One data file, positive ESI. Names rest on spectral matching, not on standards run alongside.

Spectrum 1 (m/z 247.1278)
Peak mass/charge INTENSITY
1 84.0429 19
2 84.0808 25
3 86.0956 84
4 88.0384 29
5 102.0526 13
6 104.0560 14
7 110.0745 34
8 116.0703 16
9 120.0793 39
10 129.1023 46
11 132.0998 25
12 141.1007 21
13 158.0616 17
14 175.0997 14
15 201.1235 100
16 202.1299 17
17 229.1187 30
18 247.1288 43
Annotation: Ion C10H19N2O5+, likely [M+H]+ of C10H18N2O5; structure open. Class: Carboxylic acids and derivatives. Retention 0.8 min.
Structure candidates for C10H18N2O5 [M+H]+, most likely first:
- 0.07 aspartylleucine, CC(C)CC(NC(=O)C(N)CC(=O)O)C(=O)O
- 0.04 Asp-Ile, CCC(C)C(NC(=O)C(N)CC(=O)O)C(=O)O
- 0.89 not listed
Peak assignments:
- 84.0429 C4H6NO+
- 84.0808 C5H10N+
- 86.0956 C5H12N+
- 88.0384 C3H6NO2+
- 116.0703 C5H10NO2+
- 141.1007 C7H13N2O+
- 201.1235 C9H17N2O3+ (CH2O2 lost)
- 229.1187 C10H17N2O4+ (H2O lost)
- 247.1288 C10H19N2O5+ precursor

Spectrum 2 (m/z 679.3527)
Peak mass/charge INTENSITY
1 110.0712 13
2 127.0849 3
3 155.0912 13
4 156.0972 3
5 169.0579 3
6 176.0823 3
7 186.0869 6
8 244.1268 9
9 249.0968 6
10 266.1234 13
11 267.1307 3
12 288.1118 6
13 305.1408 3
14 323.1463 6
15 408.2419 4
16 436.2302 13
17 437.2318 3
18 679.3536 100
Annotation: Ion C29H47N10O9+, likely [M+H]+ of C29H46N10O9; structure open. Class: Polypeptides. Retention 1.0 min.
Structure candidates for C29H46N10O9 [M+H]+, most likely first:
- 0.19 CC(C)CC(NC(=O)CNC(=O)C(CCC(N)=O)NC(=O)C(N)Cc1cnc[nH]1)C(=O)N1CCCC1C(=O)NC(CCC(N)=O)C(=O)O
- 0.05 CCC(C)C(NC(=O)CNC(=O)C(CCC(N)=O)NC(=O)C(N)Cc1cnc[nH]1)C(=O)N1CCCC1C(=O)NC(CCC(N)=O)C(=O)O (in silico)
- 0.76 not listed
Peak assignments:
- 110.0712 C5H8N3+
- 155.0912 C6H11N4O+
- 186.0869 C7H12N3O3+
- 679.3536 C29H47N10O9+ precursor

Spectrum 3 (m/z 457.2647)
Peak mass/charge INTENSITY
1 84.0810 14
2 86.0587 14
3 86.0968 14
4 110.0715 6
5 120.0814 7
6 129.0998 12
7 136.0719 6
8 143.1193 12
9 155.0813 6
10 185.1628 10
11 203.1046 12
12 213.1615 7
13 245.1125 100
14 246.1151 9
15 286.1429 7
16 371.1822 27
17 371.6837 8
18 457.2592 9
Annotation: Ion C21H37N4O7+, likely [M+H]+ of C21H36N4O7; structure open. Retention 2.0 min.
Peak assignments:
- 84.0810 C5H10N+
- 86.0587 C4H8NO+
- 86.0968 C5H12N+
- 110.0715 C5H8N3+
- 136.0719 C3H10N3O3+
- 155.0813 C7H11N2O2+
- 185.1628 C10H21N2O+
- 213.1615 C16H21+
- 245.1125 C10H17N2O5+
- 457.2592 C21H37N4O7+ precursor

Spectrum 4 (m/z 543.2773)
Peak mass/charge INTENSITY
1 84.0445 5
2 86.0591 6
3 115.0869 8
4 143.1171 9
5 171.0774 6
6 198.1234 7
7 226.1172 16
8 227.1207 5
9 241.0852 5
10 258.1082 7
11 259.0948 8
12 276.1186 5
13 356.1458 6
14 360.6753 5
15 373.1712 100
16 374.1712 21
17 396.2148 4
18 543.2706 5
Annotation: Ion C23H39N6O9+, likely [M+H]+ of C23H38N6O9; structure open. Retention 1.9 min.
Structure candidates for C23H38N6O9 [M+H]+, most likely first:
- 0.12 CCC(C)C(NC(=O)CN)C(=O)N1CCCC1C(=O)NC(CCC(N)=O)C(=O)NC(CCC(=O)O)C(=O)O (in silico)
- 0.09 CC(C)CC(NC(=O)CN)C(=O)N1CCCC1C(=O)NC(CCC(N)=O)C(=O)NC(CCC(=O)O)C(=O)O (in silico)
- 0.79 not listed
Peak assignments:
- 84.0445 C4H6NO+
- 86.0591 C4H8NO+
- 115.0869 C5H11N2O+
- 143.1171 C7H15N2O+
- 198.1234 C9H16N3O2+
- 226.1172 C10H16N3O3+
- 241.0852 C15H13O3+
- 258.1082 C10H16N3O5+
- 276.1186 C10H18N3O6+
- 373.1712 C15H25N4O7+
- 543.2706 C23H39N6O9+ precursor

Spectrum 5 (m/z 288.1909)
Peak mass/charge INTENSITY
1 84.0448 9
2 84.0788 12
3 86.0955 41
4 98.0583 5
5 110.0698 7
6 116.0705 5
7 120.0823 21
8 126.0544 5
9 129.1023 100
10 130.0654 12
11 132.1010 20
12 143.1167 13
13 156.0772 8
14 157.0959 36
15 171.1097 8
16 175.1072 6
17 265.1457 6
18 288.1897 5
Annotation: Ion C13H26N3O4+, likely [M+H]+ of C13H25N3O4; structure open. Retention 2.1 min.
Structure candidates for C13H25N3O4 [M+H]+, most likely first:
- 0.06 Gly-Val-Ile, CCC(C)C(NC(=O)C(NC(=O)CN)C(C)C)C(=O)O
- 0.04 Gly-Val-Leu, CC(C)CC(NC(=O)C(NC(=O)CN)C(C)C)C(=O)O
- 0.90 not listed
Peak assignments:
- 84.0448 C4H6NO+
- 86.0955 C5H12N+
- 110.0698 C5H8N3+
- 116.0705 C5H10NO2+
- 126.0544 C6H8NO2+
- 130.0654 C9H8N+
- 132.1010 C6H14NO2+
- 143.1167 C7H15N2O+
- 157.0959 C7H13N2O2+
- 175.1072 C7H15N2O3+
- 288.1897 C13H26N3O4+ precursor

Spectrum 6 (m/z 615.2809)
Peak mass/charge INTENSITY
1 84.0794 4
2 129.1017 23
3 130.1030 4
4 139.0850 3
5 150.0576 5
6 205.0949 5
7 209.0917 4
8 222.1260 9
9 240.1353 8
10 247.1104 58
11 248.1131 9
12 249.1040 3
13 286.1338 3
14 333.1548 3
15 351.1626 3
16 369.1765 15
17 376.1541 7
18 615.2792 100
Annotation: Ion C26H43N6O9S+, likely [M+H]+ of C26H42N6O9S; structure open. Class: Polypeptides. Retention 1.4 min.
Structure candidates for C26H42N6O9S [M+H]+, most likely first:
- 0.23 CSCCC(NC(=O)C1CCCN1C(=O)C(CCC(=O)O)NC(=O)C(CCCCN)NC(=O)C1CCC(=O)N1)C(=O)O (in silico)
- 0.77 not listed
Peak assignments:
- 84.0794 C5H10N+
- 150.0576 C5H12NO2S+
- 209.0917 C10H13N2O3+
- 249.1040 C13H17N2OS+
- 615.2792 C26H43N6O9S+ precursor

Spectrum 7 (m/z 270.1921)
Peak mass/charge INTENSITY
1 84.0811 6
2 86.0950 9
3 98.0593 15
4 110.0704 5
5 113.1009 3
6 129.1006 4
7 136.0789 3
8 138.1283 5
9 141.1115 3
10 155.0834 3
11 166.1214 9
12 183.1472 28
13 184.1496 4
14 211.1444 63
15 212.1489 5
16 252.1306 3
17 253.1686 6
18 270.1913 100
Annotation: Ion C12H24N5O2+, likely [M+H]+ of C12H23N5O2; structure open. Class: Carboxylic acids and derivatives. Retention 0.8 min.
Structure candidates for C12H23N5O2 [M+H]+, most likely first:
- 0.49 cyclo(L-Leu-Arg), CC(C)CC1NC(=O)C(CCCNC(=N)N)NC1=O
- 0.08 CCC(C)C1NC(=O)C(CCCNC(=N)N)NC1=O (in silico)
- 0.43 not listed
Peak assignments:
- 84.0811 C5H10N+
- 86.0950 C5H12N+
- 98.0593 C5H8NO+
- 110.0704 C5H8N3+
- 138.1283 C9H16N+
- 166.1214 C10H16NO+
- 211.1444 C11H19N2O2+ (CH5N3 lost)
- 270.1913 C12H24N5O2+ precursor

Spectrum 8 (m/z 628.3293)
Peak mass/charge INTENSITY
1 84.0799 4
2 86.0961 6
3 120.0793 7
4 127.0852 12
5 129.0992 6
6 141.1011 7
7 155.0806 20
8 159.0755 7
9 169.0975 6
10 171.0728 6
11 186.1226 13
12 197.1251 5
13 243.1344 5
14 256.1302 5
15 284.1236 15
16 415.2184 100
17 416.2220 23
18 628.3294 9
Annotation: Ion C27H46N7O10+, likely [M+H]+ of C27H45N7O10; structure open. Retention 2.4 min.
Structure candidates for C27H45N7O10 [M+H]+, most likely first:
- 0.08 CCC(C)C(NC(=O)C(CCC(=O)O)NC(=O)CNC(=O)C1CCCN1C(=O)C(NC(=O)C(N)CC(N)=O)C(C)C)C(=O)O (in silico)
- 0.03 CC(C)CC(NC(=O)C(CCC(=O)O)NC(=O)CNC(=O)C1CCCN1C(=O)C(NC(=O)C(N)CC(N)=O)C(C)C)C(=O)O (in silico)
- 0.89 not listed
Peak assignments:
- 86.0961 C5H12N+
- 127.0852 C6H11N2O+
- 141.1011 C7H13N2O+
- 155.0806 C7H11N2O2+
- 159.0755 C6H11N2O3+
- 169.0975 C8H13N2O2+
- 186.1226 C8H16N3O2+
- 197.1251 C5H17N4O4+
- 628.3294 C27H46N7O10+ precursor

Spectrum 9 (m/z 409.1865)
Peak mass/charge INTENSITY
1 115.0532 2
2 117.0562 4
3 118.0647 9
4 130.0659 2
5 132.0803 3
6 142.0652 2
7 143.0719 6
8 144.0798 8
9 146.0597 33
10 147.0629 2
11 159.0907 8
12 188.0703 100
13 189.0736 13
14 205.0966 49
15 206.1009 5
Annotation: Composition C22H25N4O4+; not identified further. Class: Indoles and derivatives. Retention 0.8 min.
Structure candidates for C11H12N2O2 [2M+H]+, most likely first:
- 0.30 Tryptophan, NC(Cc1c[nH]c2ccccc12)C(=O)O
- 0.70 not listed
Peak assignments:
- 118.0647 C8H8N+
- 144.0798 C10H10N+
- 146.0597 C9H8NO+
- 159.0907 C10H11N2+
- 188.0703 C11H10NO2+
- 205.0966 C11H13N2O2+

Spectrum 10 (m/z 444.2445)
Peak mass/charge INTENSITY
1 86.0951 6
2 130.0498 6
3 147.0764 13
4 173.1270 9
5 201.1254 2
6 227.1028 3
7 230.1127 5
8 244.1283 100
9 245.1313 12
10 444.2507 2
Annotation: Ion C19H34N5O7+, likely [M+H]+ of C19H33N5O7; structure open. Retention 0.9 min.
Structure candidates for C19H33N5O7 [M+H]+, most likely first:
- 0.13 CCC(C)C(NC(=O)C(N)CO)C(=O)N1CCCC1C(=O)NC(CCC(N)=O)C(=O)O (in silico)
- 0.06 CC(C)CC(NC(=O)C(N)CO)C(=O)N1CCCC1C(=O)NC(CCC(N)=O)C(=O)O (in silico)
- 0.81 not listed
Peak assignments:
- 86.0951 C5H12N+
- 130.0498 C5H8NO3+
- 147.0764 C5H11N2O3+
- 173.1270 C8H17N2O2+
- 230.1127 C9H16N3O4+
- 244.1283 C10H18N3O4+

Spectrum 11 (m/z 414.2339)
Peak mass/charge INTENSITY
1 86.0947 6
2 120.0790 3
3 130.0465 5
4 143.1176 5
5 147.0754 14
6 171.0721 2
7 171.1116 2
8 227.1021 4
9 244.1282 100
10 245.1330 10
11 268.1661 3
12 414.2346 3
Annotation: Ion C18H32N5O6+, likely [M+H]+ of C18H31N5O6; structure open. Class: Polypeptides. Retention 1.1 min.
Structure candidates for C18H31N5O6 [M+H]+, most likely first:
- 0.11 CCC(C)C(NC(=O)CN)C(=O)N1CCCC1C(=O)NC(CCC(N)=O)C(=O)O (in silico)
- 0.05 CC(C)CC(NC(=O)CN)C(=O)N1CCCC1C(=O)NC(CCC(N)=O)C(=O)O (in silico)
- 0.84 not listed
Peak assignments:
- 143.1176 C7H15N2O+
- 147.0754 C5H11N2O3+
- 244.1282 C10H18N3O4+
- 414.2346 C18H32N5O6+ precursor

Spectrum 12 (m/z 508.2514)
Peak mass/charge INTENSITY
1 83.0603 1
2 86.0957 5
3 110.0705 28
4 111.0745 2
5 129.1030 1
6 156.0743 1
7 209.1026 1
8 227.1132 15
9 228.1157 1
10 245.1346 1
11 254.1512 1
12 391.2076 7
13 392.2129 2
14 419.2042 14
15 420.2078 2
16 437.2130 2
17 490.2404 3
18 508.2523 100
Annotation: Ion C22H34N7O7+, likely [M+H]+ of C22H33N7O7; structure open. Class: Polypeptides. Retention 2.0 min.
Structure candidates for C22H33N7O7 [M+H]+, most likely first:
- 0.21 CCC(C)C(NC(=O)CNC(=O)C1CCC(=O)N1)C(=O)NC(Cc1cnc[nH]1)C(=O)NC(C)C(=O)O (in silico)
- 0.79 not listed
Peak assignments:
- 86.0957 C5H12N+
- 110.0705 C5H8N3+
- 391.2076 C18H27N6O4+
- 437.2130 C19H29N6O6+ (C3H5NO lost)
- 490.2404 C22H32N7O6+ (H2O lost)
- 508.2523 C22H34N7O7+ precursor

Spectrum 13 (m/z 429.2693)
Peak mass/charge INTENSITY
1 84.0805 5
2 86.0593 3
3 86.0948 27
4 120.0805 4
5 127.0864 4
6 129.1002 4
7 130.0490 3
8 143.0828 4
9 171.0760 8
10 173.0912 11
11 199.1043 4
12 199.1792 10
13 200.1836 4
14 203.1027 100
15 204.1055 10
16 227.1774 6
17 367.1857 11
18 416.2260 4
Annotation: Ion C20H37N4O6+, likely [M+H]+ of C20H36N4O6; structure open. Retention 2.0 min.
Peak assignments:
- 84.0805 C5H10N+
- 127.0864 C6H11N2O+
- 171.0760 C7H11N2O3+
- 173.0912 C7H13N2O3+
- 199.1792 C11H23N2O+
- 203.1027 C8H15N2O4+
- 227.1774 C17H23+

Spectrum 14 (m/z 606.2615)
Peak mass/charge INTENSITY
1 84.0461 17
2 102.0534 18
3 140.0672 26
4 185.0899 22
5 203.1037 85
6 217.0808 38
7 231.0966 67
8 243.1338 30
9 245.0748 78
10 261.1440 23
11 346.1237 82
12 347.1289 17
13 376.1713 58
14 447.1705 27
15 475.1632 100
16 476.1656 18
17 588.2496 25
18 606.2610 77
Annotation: Ion C24H40N5O13+, likely [M+H]+ of C24H39N5O13; structure open. Retention 1.9 min.
Structure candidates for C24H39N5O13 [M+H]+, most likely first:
- 0.06 CCC(C)C(NC(=O)C(CCC(=O)O)NC(=O)C(CC(=O)O)NC(=O)C(CCC(=O)O)NC(=O)C(N)C(C)O)C(=O)O (in silico)
- 0.04 CC(C)CC(NC(=O)C(CCC(=O)O)NC(=O)C(CC(=O)O)NC(=O)C(CCC(=O)O)NC(=O)C(N)C(C)O)C(=O)O (in silico)
- 0.90 not listed
Peak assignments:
- 203.1037 C11H13N3O+•
- 217.0808 C8H13N2O5+
- 231.0966 C9H15N2O5+
- 243.1338 C11H19N2O4+
- 245.0748 C9H13N2O6+
- 261.1440 C11H21N2O5+
- 346.1237 C13H20N3O8+
- 447.1705 C17H27N4O10+
- 475.1632 C18H27N4O11+
- 588.2496 C24H38N5O12+ (H2O lost)
- 606.2610 C24H40N5O13+ precursor

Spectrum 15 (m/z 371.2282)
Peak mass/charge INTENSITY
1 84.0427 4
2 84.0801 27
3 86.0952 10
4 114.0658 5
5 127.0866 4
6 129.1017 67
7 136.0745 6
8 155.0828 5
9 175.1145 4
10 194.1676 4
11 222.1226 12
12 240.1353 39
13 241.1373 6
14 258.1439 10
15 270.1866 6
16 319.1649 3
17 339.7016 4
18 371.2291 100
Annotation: Composition C17H31N4O5+; not identified further. Retention 1.6 min.
Structure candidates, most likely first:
- 0.06 Glu-Lys-Leu, CC(C)CC(NC(=O)C(CCCCN)NC(=O)C(N)CCC(=O)O)C(=O)O as [M+H-H2O]+
- 0.04 CC(C)CC(NC(=O)C(CCCCN)NC(=O)C1CCC(=O)N1)C(=O)O as [M+H]+ (in silico)
- 0.04 Glu-Lys-Ile, CCC(C)C(NC(=O)C(CCCCN)NC(=O)C(N)CCC(=O)O)C(=O)O as [M+H-H2O]+
- 0.86 not listed
Peak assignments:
- 84.0801 C5H10N+
- 86.0952 C5H12N+
- 114.0658 C4H8N3O+
- 127.0866 C6H11N2O+
- 136.0745 C8H10NO+
- 222.1226 C11H16N3O2+
- 258.1439 C11H20N3O4+
- 371.2291 C17H31N4O5+ precursor

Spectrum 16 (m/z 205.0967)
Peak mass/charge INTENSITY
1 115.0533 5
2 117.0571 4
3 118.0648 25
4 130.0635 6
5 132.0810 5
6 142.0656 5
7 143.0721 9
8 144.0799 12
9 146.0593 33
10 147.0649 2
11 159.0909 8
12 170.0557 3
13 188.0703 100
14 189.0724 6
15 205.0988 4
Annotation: C11H12N2O2, seen as [M+H]+. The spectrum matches Tryptophan, NC(Cc1c[nH]c2ccccc12)C(=O)O (MSI level 2). The isomer O=C(O)CNCc1c[nH]c2ccccc12 fits about as well. Class: Organoheterocyclic compounds > Indoles and derivatives. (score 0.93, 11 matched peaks). Retention 0.8 min.
Peak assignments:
- 115.0533 C9H7+ (C2H6N2O2 lost)
- 118.0648 C8H8N+ (C3H5NO2 lost)
- 130.0635 C9H8N+ (C2H5NO2 lost)
- 132.0810 C9H10N+ (C2H3NO2 lost)
- 142.0656 C10H8N+ (CH5NO2 lost)
- 144.0799 C10H10N+ (CH3NO2 lost)
- 146.0593 C9H8NO+ (C2H5NO lost)
- 159.0909 C10H11N2+ (CH2O2 lost)
- 188.0703 C11H10NO2+ (NH3 lost)

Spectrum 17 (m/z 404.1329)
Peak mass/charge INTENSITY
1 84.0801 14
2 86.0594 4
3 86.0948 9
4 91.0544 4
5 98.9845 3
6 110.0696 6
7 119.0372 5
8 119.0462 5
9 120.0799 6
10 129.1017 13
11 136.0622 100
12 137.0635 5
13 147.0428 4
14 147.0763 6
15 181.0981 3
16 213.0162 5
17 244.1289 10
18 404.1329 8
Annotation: Ion C14H23N5O7P+, likely [M+H]+ of C14H22N5O7P; structure open. Class: Purine nucleotides. Retention 2.2 min.
Peak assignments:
- 84.0801 C5H10N+
- 86.0948 C5H12N+
- 110.0696 C5H8N3+
- 147.0763 C5H11N2O3+
- 404.1329 C14H23N5O7P+ precursor

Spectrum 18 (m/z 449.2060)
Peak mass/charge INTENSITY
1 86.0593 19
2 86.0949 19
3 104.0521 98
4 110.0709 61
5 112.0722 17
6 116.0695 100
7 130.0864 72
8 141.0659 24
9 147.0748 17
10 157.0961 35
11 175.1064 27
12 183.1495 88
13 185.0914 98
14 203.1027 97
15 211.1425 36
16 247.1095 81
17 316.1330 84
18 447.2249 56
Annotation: Ion C18H33N4O7S+, likely [M+H]+ of C18H32N4O7S; structure open. Class: Carboxylic acids and derivatives. Retention 1.7 min.
Structure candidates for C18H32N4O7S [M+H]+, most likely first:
- 0.47 CSCCC(NC(=O)C(NC(=O)C(N)C(C)O)C(C)O)C(=O)N1CCCC1C(=O)O
- 0.53 not listed
Peak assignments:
- 86.0593 C4H8NO+
- 86.0949 C5H12N+
- 104.0521 C4H10NS+
- 110.0709 C5H8N3+
- 116.0695 C5H10NO2+
- 130.0864 C6H12NO2+
- 141.0659 C6H9N2O2+
- 147.0748 C5H11N2O3+
- 157.0961 C7H13N2O2+
- 175.1064 C7H15N2O3+
- 183.1495 C10H19N2O+
- 185.0914 C8H13N2O3+
- 203.1027 C8H15N2O4+
- 211.1425 C11H19N2O2+
- 247.1095 C10H19N2O3S+

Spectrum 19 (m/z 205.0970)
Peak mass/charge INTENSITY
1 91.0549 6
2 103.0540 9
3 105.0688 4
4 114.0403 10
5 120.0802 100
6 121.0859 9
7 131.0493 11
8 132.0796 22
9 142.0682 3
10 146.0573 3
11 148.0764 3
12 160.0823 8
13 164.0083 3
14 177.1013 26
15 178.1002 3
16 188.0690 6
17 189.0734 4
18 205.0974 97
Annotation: Composition C11H13N2O2+; not identified further. Class: Carboxylic acids and derivatives. Retention 1.3 min.
Peak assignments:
- 91.0549 C7H7+
- 103.0540 C8H7+
- 131.0493 C9H7O+ (C2H6N2O lost)
- 132.0796 C9H10N+ (C2H3NO2 lost)
- 177.1013 C10H13N2O+ (CO lost)
- 188.0690 C11H10NO2+ (NH3 lost)
- 205.0974 C11H13N2O2+ precursor

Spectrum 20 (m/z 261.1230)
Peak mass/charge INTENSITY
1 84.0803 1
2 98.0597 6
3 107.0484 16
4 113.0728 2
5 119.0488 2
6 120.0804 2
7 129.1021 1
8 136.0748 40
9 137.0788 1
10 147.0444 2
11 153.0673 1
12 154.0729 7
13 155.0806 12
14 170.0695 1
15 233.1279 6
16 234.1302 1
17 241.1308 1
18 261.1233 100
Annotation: [M+H]+ of C14H16N2O3. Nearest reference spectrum cyclo(tyrosyl-prolyl), O=C1C(Cc2ccc(O)cc2)N=C(O)C2CCCN12; the fit is partial, so an isomer is as likely. Belongs to Carboxylic acids and derivatives. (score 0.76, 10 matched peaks). Retention 1.5 min.
Peak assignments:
- 98.0597 C5H8NO+
- 107.0484 C7H7O+
- 119.0488 C8H7O+
- 136.0748 C8H10NO+
- 147.0444 C9H7O2+
- 154.0729 C7H10N2O2+•
- 155.0806 C7H11N2O2+
- 233.1279 C13H17N2O2+ (CO lost)
- 261.1233 C14H17N2O3+ precursor

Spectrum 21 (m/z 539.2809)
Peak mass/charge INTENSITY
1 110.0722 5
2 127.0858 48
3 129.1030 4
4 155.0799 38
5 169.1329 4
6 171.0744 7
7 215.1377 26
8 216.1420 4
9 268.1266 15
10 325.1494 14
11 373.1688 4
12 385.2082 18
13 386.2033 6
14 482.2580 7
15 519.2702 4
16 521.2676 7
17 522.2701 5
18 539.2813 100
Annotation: Ion C24H39N6O8+, likely [M+H]+ of C24H38N6O8; structure open. Class: Polypeptides. Retention 1.3 min.
Structure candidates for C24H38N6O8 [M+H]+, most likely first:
- 0.21 CC(C)C(NC(=O)C1CCCN1C(=O)CNC(=O)C1CC(O)CN1C(=O)C1CCCN1C(=O)CN)C(=O)O (in silico)
- 0.79 not listed
Peak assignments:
- 127.0858 C6H11N2O+
- 155.0799 C7H11N2O2+
- 169.1329 C9H17N2O+
- 215.1377 C10H19N2O3+
- 325.1494 C14H21N4O5+
- 373.1688 C15H25N4O7+
- 482.2580 C22H36N5O7+ (C2H3NO lost)
- 521.2676 C24H37N6O7+ (H2O lost)
- 539.2813 C24H39N6O8+ precursor

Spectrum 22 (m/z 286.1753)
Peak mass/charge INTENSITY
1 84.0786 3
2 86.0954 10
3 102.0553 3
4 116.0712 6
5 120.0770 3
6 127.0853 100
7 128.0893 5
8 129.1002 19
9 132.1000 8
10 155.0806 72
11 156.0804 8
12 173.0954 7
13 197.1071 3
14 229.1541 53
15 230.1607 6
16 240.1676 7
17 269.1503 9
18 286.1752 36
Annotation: Ion C13H24N3O4+, likely [M+H]+ of C13H23N3O4; structure open. Class: Polypeptides. Retention 0.9 min.
Structure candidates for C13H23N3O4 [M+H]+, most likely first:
- 0.23 Gly-Pro-Leu, CC(C)CC(NC(=O)C1CCCN1C(=O)CN)C(=O)O
- 0.19 Gly-Pro-Ile, CCC(C)C(NC(=O)C1CCCN1C(=O)CN)C(=O)O
- 0.58 not listed
Peak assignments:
- 86.0954 C5H12N+
- 116.0712 C5H10NO2+
- 127.0853 C6H11N2O+
- 155.0806 C7H11N2O2+
- 156.0804 C11H10N+
- 173.0954 C12H13O+
- 229.1541 C11H21N2O3+ (C2H3NO lost)
- 269.1503 C13H21N2O4+ (NH3 lost)
- 286.1752 C13H24N3O4+ precursor

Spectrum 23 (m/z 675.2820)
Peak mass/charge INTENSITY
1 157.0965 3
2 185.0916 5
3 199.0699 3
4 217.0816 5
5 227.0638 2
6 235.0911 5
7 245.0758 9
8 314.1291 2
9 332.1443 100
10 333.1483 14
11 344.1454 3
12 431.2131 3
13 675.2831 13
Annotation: Ion C27H43N6O14+, likely [M+H]+ of C27H42N6O14; structure open. Class: Polypeptides. Retention 1.2 min.
Peak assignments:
- 185.0916 C8H13N2O3+
- 675.2831 C27H43N6O14+ precursor

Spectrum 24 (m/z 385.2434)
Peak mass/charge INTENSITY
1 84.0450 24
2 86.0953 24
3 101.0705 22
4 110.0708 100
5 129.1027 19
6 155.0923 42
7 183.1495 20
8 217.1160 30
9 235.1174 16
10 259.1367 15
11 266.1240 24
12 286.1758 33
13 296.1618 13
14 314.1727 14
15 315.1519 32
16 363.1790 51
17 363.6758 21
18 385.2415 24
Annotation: Ion C18H33N4O5+, likely [M+H]+ of C18H32N4O5; structure open. Class: Polypeptides. Retention 2.1 min.
Peak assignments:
- 84.0450 C4H6NO+
- 86.0953 C5H12N+
- 101.0705 C4H9N2O+
- 110.0708 C5H8N3+
- 155.0923 C6H11N4O+
- 183.1495 C10H19N2O+
- 217.1160 C9H17N2O4+
- 266.1240 C13H18N2O4+•
- 286.1758 C13H24N3O4+ (C5H9NO lost)
- 385.2415 C18H33N4O5+ precursor

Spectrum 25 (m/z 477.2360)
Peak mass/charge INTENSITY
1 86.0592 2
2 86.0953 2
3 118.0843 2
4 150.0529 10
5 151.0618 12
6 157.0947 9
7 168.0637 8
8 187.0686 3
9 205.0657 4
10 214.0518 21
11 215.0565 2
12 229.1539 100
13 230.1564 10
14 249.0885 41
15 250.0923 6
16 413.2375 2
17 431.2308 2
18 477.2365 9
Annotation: Composition C20H37N4O7S+; not identified further. Class: Polypeptides. Retention 1.6 min.
Peak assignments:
- 151.0618 C6H7N4O+
- 214.0518 C9H12NO3S+
- 229.1539 C11H21N2O3+
- 477.2365 C20H37N4O7S+ precursor

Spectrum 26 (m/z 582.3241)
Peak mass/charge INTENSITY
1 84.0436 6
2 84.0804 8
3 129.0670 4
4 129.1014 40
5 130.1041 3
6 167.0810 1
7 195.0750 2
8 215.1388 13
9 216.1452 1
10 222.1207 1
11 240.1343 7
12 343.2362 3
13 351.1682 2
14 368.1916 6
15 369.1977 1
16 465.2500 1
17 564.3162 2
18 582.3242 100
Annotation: Ion C26H44N7O8+, likely [M+H]+ of C26H43N7O8; structure open. Class: Polypeptides. Retention 0.8 min.
Peak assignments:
- 84.0436 C4H6NO+
- 84.0804 C5H10N+
- 215.1388 C10H19N2O3+
- 240.1343 C11H18N3O3+
- 343.2362 C21H31N2O2+
- 368.1916 C16H26N5O5+
- 582.3242 C26H44N7O8+ precursor

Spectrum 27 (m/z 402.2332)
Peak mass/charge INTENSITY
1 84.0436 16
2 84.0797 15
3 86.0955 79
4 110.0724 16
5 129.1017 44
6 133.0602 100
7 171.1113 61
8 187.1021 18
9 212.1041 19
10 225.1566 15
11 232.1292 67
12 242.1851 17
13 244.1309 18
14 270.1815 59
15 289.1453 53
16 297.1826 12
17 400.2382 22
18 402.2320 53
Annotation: Ion C17H32N5O6+, likely [M+H]+ of C17H31N5O6; structure open. Class: Polypeptides. Retention 1.0 min.
Structure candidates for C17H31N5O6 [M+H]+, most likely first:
- 0.07 CCC(C)C(N)C(=O)NCC(=O)NC(C(=O)NC(CC(N)=O)C(=O)O)C(C)C (in silico)
- 0.05 CC(C)CC(N)C(=O)NCC(=O)NC(C(=O)NC(CC(N)=O)C(=O)O)C(C)C (in silico)
- 0.88 not listed
Peak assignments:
- 84.0436 C4H6NO+
- 84.0797 C5H10N+
- 86.0955 C5H12N+
- 133.0602 C4H9N2O3+
- 171.1113 C8H15N2O2+
- 225.1566 C10H19N5O+•
- 232.1292 C9H18N3O4+
- 242.1851 C12H24N3O2+
- 244.1309 C15H18NO2+
- 402.2320 C17H32N5O6+ precursor

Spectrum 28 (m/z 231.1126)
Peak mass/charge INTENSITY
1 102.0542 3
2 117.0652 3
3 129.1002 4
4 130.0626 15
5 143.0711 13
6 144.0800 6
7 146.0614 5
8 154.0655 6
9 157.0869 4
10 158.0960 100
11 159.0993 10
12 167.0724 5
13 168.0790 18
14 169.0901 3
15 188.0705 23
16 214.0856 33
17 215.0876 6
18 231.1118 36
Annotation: C13H14N2O2, [M+H]+: Tetrahydroharman-3-carboxylic acid or an isomer (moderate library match). CC1NC(C(=O)O)Cc2c1[nH]c1ccccc21. (Harmala alkaloids). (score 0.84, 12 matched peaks). Retention 1.7 min.
Peak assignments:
- 102.0542 C4H8NO2+
- 143.0711 C10H9N+•
- 144.0800 C10H10N+ (C3H5NO2 lost)
- 154.0655 C11H8N+ (C2H7NO2 lost)
- 158.0960 C11H12N+ (C2H3NO2 lost)
- 168.0790 C12H10N+ (CH5NO2 lost)
- 188.0705 C11H10NO2+ (C2H5N lost)
- 214.0856 C13H12NO2+ (NH3 lost)
- 231.1118 C13H15N2O2+ precursor

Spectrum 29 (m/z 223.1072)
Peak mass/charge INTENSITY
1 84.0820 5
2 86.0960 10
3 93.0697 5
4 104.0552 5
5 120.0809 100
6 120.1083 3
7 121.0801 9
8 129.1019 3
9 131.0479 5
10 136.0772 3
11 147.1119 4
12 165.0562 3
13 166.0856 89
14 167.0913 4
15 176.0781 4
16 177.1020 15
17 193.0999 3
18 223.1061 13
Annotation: C11H14N2O3, [M+H]+: Glycyl-L-phenylalanine or an isomer (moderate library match). c1cccc(CC(NC(=O)CN)C(=O)O)c1. Compound class: Carboxylic acids and derivatives. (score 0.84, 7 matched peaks). Retention 0.8 min.
Peak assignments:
- 93.0697 C7H9+
- 131.0479 C9H7O+ (C2H8N2O2 lost)
- 166.0856 C9H12NO2+ (C2H3NO lost)
- 177.1020 C10H13N2O+ (CH2O2 lost)
- 223.1061 C11H15N2O3+ precursor

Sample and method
Organism listed for the study: Homo sapiens
Acquired on: maXis
Preparation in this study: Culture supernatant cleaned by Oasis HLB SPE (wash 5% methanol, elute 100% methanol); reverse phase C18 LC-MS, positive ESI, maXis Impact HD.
Medium: reinforced clostridial medium
Extract: SPE, 100% methanol elution
Method: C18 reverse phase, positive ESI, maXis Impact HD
Strain: Lactobacillus jensenii 269-3
Setting: aerobic
Material: culture supernatant
Study: HMP cultures full set
